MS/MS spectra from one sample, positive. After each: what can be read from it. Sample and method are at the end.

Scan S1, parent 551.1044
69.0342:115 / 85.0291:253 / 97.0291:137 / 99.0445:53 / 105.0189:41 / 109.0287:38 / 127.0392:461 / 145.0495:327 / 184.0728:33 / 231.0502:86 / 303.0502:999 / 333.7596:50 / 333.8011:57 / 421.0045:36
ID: Fragments: 303.0502 C15H11O7+, 145.0495 C6H9O4+, 127.0392 C6H7O3+. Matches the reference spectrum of Quercetin 3-O-malonylglucoside. Formula C24H22O15, ion [M+H]+, structure O=C(O)CC(=O)OCC1OC(Oc2c(-c3ccc(O)c(O)c3)oc3cc(O)cc(O)c3c2=O)C(O)C(O)C1O. No standard was run, so an isomer is possible. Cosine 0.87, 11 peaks. It comes off at 6.0 min.

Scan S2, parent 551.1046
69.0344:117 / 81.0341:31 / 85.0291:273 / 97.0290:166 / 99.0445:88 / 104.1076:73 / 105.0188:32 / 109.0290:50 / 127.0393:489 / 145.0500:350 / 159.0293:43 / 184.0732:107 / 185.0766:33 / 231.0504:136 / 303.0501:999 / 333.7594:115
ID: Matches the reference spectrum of Quercetin 3-O-malonylglucoside. Formula C24H22O15, ion [M+H]+, structure O=C(O)CC(=O)OCC1OC(Oc2c(-c3ccc(O)c(O)c3)oc3cc(O)cc(O)c3c2=O)C(O)C(O)C1O. A positional isomer or stereoisomer could give the same spectrum. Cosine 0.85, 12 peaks. It comes off at 6.0 min.

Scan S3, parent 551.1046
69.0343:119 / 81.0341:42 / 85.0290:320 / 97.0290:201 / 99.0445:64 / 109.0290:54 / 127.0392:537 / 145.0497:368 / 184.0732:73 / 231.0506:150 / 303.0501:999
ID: Peaks explained: 303.0501 C15H11O7+, 231.0506 C9H11O7+, 145.0497 C6H9O4+, 127.0392 C6H7O3+, 97.0290 C5H5O2+, 85.0290 C4H5O2+. Putatively Quercetin 3-O-malonylglucoside (C24H22O15, [M+H]+): O=C(O)CC(=O)OCC1OC(Oc2c(-c3ccc(O)c(O)c3)oc3cc(O)cc(O)c3c2=O)C(O)C(O)C1O A positional isomer or stereoisomer could give the same spectrum. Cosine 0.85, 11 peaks. It comes off at 5.8 min.

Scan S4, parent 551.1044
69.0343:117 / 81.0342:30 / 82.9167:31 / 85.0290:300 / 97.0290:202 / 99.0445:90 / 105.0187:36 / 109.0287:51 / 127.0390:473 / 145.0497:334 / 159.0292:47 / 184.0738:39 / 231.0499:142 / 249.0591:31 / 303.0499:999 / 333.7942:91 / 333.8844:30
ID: Assigned ions: 145.0497 C6H9O4+, 127.0390 C6H7O3+, 99.0445 C5H7O2+, 97.0290 C5H5O2+, 85.0290 C4H5O2+, 69.0343 C4H5O+. [M+H]+, C24H22O15, O=C(O)CC(=O)OCC1OC(Oc2c(-c3ccc(O)c(O)c3)oc3cc(O)cc(O)c3c2=O)C(O)C(O)C1O, Quercetin 3-O-malonylglucoside [level 2] Stereochemistry is not determined. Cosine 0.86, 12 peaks. It comes off at 6.0 min.

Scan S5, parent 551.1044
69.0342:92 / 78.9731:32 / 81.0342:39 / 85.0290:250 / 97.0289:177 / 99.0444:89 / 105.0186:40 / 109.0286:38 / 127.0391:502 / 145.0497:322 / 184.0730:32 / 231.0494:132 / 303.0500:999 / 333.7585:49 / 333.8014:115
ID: Main product ions: 145.0497 C6H9O4+, 127.0391 C6H7O3+, 85.0290 C4H5O2+. Quercetin 3-O-malonylglucoside, C24H22O15, [M+H]+, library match (level 2). SMILES c1(O)ccc(-c2oc3cc(O)cc(O)c3c(=O)c2OC2OC(COC(=O)CC(=O)O)C(O)C(O)C2O)cc1O Regioisomers cannot be ruled out by MS2. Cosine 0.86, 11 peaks. It comes off at 6.0 min.

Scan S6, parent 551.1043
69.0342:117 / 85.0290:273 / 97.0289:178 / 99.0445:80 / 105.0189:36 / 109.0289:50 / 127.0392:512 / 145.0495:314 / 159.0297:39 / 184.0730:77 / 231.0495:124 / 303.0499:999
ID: Assigned ions: 145.0495 C6H9O4+, 127.0392 C6H7O3+, 99.0445 C5H7O2+, 97.0289 C5H5O2+, 85.0290 C4H5O2+, 69.0342 C4H5O+. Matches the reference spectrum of Quercetin 3-O-malonylglucoside. Formula C24H22O15, ion [M+H]+, structure O=C(O)CC(=O)OCC1OC(Oc2c(-c3ccc(O)c(O)c3)oc3cc(O)cc(O)c3c2=O)C(O)C(O)C1O. Regioisomers cannot be ruled out by MS2. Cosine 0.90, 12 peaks. It comes off at 5.9 min.

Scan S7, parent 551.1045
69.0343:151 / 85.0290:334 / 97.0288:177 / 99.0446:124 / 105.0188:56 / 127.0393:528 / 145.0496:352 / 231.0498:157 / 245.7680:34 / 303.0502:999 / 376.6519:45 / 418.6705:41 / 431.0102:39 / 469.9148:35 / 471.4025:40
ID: Fragment formulas: 303.0502 C15H11O7+, 127.0393 C6H7O3+. C24H22O15, [M+H]+: Quercetin 3-O-malonylglucoside or an isomer (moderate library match). O=C(O)CC(=O)OCC1OC(Oc2c(-c3ccc(O)c(O)c3)oc3cc(O)cc(O)c3c2=O)C(O)C(O)C1O. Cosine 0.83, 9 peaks. It comes off at 6.2 min.

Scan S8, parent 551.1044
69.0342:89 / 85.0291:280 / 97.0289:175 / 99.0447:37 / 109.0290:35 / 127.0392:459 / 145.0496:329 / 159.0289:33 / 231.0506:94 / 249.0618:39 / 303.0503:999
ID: Fragment formulas: 303.0503 C15H11O7+, 145.0496 C6H9O4+, 127.0392 C6H7O3+, 85.0291 C4H5O2+. Neutral formula C24H22O15 ([M+H]+); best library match Quercetin 3-O-malonylglucoside, SMILES O(CC1OC(Oc2c(-c3ccc(O)c(O)c3)oc3cc(O)cc(O)c3c2=O)C(O)C(O)C1O)C(=O)CC(=O)O. Isomers are not excluded. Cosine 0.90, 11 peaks. It comes off at 6.0 min.

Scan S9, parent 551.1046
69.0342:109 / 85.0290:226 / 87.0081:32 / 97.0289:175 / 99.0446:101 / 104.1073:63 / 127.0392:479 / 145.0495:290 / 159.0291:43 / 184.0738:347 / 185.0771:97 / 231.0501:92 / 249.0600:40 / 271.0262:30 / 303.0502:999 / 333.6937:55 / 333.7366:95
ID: Fragments: 303.0502 C15H11O7+, 145.0495 C6H9O4+, 127.0392 C6H7O3+, 97.0289 C5H5O2+, 85.0290 C4H5O2+, 69.0342 C4H5O+. Tentative: Quercetin 3-O-malonylglucoside (C24H22O15, [M+H]+), O=C(O)CC(=O)OCC1OC(Oc2c(-c3ccc(O)c(O)c3)oc3cc(O)cc(O)c3c2=O)C(O)C(O)C1O, or a close isomer. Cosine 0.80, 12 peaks. It comes off at 6.0 min.

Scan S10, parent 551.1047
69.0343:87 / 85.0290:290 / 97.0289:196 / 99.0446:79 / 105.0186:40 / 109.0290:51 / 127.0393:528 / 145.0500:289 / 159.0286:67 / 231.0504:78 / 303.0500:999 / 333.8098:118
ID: Fragments: 127.0393 C6H7O3+, 85.0290 C4H5O2+. Level 2: Quercetin 3-O-malonylglucoside | C24H22O15 | [M+H]+ | O=C(O)CC(=O)OCC1OC(Oc2c(-c3ccc(O)c(O)c3)oc3cc(O)cc(O)c3c2=O)C(O)C(O)C1O No standard was run, so an isomer is possible. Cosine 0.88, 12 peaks. It comes off at 6.1 min.

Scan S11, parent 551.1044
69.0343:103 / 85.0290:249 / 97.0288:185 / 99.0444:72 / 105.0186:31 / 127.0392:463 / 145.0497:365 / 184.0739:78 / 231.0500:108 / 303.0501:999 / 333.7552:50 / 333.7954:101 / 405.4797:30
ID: Fragments: 303.0501 C15H11O7+, 145.0497 C6H9O4+, 127.0392 C6H7O3+. C24H22O15, [M+H]+: Quercetin 3-O-malonylglucoside or an isomer (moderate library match). O=C(O)CC(=O)OCC1OC(Oc2c(-c3ccc(O)c(O)c3)oc3cc(O)cc(O)c3c2=O)C(O)C(O)C1O. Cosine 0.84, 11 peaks. It comes off at 5.9 min.

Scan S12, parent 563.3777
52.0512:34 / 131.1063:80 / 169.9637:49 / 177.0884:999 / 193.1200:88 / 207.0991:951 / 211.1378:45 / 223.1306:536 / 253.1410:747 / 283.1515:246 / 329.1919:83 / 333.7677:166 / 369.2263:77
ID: Unknown. It comes off at 5.8 min.

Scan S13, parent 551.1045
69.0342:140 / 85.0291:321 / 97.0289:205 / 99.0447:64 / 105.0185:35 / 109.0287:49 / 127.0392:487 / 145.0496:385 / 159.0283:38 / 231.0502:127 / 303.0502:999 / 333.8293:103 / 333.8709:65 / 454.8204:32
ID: Fragments: 303.0502 C15H11O7+, 145.0496 C6H9O4+, 127.0392 C6H7O3+. [M+H]+, C24H22O15, O=C(O)CC(=O)OCC1OC(Oc2c(-c3ccc(O)c(O)c3)oc3cc(O)cc(O)c3c2=O)C(O)C(O)C1O, Quercetin 3-O-malonylglucoside [level 2] A positional isomer or stereoisomer could give the same spectrum. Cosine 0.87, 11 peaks. It comes off at 6.1 min.

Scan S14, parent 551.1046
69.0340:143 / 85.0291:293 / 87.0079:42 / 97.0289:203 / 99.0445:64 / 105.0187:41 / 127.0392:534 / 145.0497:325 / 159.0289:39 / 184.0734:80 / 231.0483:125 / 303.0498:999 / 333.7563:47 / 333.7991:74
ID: Fragments: 145.0497 C6H9O4+, 127.0392 C6H7O3+, 85.0291 C4H5O2+. Neutral formula C24H22O15 ([M+H]+); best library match Quercetin 3-O-malonylglucoside, SMILES O=C(O)CC(=O)OCC1OC(Oc2c(-c3ccc(O)c(O)c3)oc3cc(O)cc(O)c3c2=O)C(O)C(O)C1O. Stereochemistry is not determined. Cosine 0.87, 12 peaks. It comes off at 5.8 min.

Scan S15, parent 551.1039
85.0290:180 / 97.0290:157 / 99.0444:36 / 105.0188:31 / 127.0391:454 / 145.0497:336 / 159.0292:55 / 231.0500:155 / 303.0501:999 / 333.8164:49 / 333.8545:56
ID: Assigned ions: 303.0501 C15H11O7+, 159.0292 C6H7O5+, 145.0497 C6H9O4+, 127.0391 C6H7O3+, 97.0290 C5H5O2+, 85.0290 C4H5O2+. Quercetin 3-O-malonylglucoside, C24H22O15, [M+H]+, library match (level 2). SMILES O=C(O)CC(=O)OCC1OC(Oc2c(-c3ccc(O)c(O)c3)oc3cc(O)cc(O)c3c2=O)C(O)C(O)C1O Isomers are not excluded. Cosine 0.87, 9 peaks. It comes off at 6.2 min.

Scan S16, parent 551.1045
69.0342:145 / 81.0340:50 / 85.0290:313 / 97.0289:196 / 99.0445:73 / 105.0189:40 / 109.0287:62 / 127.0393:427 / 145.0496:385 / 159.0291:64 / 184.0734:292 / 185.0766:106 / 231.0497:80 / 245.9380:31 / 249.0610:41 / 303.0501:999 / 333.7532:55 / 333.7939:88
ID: Fragment formulas: 303.0501 C15H11O7+, 145.0496 C6H9O4+, 127.0393 C6H7O3+, 97.0289 C5H5O2+, 85.0290 C4H5O2+, 69.0342 C4H5O+. C24H22O15, [M+H]+: Quercetin 3-O-malonylglucoside or an isomer (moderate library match). O=C(O)CC(=O)OCC1OC(Oc2c(-c3ccc(O)c(O)c3)oc3cc(O)cc(O)c3c2=O)C(O)C(O)C1O. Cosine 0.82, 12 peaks. It comes off at 5.9 min.

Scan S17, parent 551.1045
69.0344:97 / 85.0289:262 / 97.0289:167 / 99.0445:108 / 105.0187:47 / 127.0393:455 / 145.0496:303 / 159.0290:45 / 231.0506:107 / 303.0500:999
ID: Fragment formulas: 145.0496 C6H9O4+, 127.0393 C6H7O3+. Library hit: Quercetin 3-O-malonylglucoside; C24H22O15; [M+H]+; O=C(O)CC(=O)OCC1OC(Oc2c(-c3ccc(O)c(O)c3)oc3cc(O)cc(O)c3c2=O)C(O)C(O)C1O. Regioisomers cannot be ruled out by MS2. It comes off at 5.8 min.

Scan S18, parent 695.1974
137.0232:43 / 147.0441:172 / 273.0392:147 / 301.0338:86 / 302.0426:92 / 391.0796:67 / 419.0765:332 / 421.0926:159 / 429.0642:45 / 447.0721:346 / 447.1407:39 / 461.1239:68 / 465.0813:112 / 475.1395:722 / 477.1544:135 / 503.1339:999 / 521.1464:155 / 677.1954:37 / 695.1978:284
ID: Unknown. It comes off at 6.2 min.

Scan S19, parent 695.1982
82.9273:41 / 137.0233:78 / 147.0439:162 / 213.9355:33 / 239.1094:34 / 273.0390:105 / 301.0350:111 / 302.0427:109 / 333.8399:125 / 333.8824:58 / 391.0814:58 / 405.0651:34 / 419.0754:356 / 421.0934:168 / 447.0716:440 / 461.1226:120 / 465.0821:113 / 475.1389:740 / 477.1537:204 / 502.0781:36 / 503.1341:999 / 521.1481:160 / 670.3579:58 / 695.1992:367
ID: Not annotated. It comes off at 6.2 min.

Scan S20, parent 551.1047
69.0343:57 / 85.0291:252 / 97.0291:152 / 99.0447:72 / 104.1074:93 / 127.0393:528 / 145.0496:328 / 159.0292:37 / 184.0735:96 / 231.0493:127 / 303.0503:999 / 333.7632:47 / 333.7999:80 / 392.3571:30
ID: Assigned ions: 303.0503 C15H11O7+, 145.0496 C6H9O4+, 127.0393 C6H7O3+, 99.0447 C5H7O2+, 97.0291 C5H5O2+, 85.0291 C4H5O2+. Level 3: C24H22O15 | [M+H]+ | Quercetin 3-O-malonylglucoside or isomer | O=C(O)CC(=O)OCC1OC(Oc2c(-c3ccc(O)c(O)c3)oc3cc(O)cc(O)c3c2=O)C(O)C(O)C1O. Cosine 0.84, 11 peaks. It comes off at 6.0 min.

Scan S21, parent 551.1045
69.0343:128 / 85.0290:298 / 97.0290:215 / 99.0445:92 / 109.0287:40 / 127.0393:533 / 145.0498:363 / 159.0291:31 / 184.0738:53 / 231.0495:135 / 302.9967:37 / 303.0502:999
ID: Main product ions: 303.0502 C15H11O7+, 145.0498 C6H9O4+, 127.0393 C6H7O3+, 85.0290 C4H5O2+. Neutral formula C24H22O15 ([M+H]+); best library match Quercetin 3-O-malonylglucoside, SMILES O=C(O)CC(=O)OCC1OC(Oc2c(-c3ccc(O)c(O)c3)oc3cc(O)cc(O)c3c2=O)C(O)C(O)C1O. Stereochemistry is not determined. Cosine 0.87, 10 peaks. It comes off at 6.1 min.

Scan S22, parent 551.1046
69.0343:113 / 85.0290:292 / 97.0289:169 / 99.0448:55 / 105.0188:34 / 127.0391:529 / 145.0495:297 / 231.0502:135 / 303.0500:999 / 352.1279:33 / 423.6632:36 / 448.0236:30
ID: Main product ions: 231.0502 C9H11O7+, 145.0495 C6H9O4+, 127.0391 C6H7O3+, 97.0289 C5H5O2+, 85.0290 C4H5O2+, 69.0343 C4H5O+. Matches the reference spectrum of Quercetin 3-O-malonylglucoside. Formula C24H22O15, ion [M+H]+, structure O=C(O)CC(=O)OCC1OC(Oc2c(-c3ccc(O)c(O)c3)oc3cc(O)cc(O)c3c2=O)C(O)C(O)C1O. No standard was run, so an isomer is possible. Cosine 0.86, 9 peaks. It comes off at 6.1 min.

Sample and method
Species: Hypericum perforatum
Acquired on: Orbitrap Fusion
Sample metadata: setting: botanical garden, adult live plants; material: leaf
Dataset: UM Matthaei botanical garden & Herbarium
Tags: Plant peptides
Accession: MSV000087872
